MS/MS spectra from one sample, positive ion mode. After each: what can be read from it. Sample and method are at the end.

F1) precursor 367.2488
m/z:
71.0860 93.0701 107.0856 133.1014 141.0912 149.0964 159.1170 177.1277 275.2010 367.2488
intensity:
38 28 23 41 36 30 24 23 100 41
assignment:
[C5H11+] [C7H9+] [C8H11+] [C10H13+] [C8H13O2+] [C10H13O+] [C12H15+] [C12H17O+] [C18H27O2+ (C3H8O3 lost)] [C21H35O5+ (precursor)]
Identity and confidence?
Composition C21H35O5+; not identified further. Elutes at 9.4 min.

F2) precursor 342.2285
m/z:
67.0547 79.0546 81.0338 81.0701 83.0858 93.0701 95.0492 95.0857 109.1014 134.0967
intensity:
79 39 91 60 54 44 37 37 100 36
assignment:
[C5H7+] [C6H7+] [C5H5O+] [C6H9+] [C6H11+] [C7H9+] [C6H7O+] [C7H11+] [C8H13+] [C9H12N+]
What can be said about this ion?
Ion C18H32NO5+, likely [M+H]+ of C18H31NO5; structure open. Elutes at 9.1 min.

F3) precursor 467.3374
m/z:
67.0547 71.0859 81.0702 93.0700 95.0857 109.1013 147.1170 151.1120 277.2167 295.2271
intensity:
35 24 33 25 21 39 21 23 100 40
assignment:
[C5H7+] [C5H11+] [C6H9+] [C7H9+] [C7H11+] [C8H13+] [C11H15+] [C10H15O+] [C18H29O2+] [C18H31O3+]
Annotation?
Ion formula probably C27H47O6+. Elutes at 9.2 min.

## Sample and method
Sample origin: Bacteroides thetaiotaomicron
MS platform: Q Exactive
Preparation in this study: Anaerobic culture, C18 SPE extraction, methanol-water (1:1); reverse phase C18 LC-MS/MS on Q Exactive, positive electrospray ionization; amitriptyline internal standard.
Sample: treatment: Tomato extract; medium: PSB; strain: VPI-5482; extract: C18 SPE, methanol-water (1:1); time: 0 h; method: C18 reverse phase, positive mode, Q Exactive
Data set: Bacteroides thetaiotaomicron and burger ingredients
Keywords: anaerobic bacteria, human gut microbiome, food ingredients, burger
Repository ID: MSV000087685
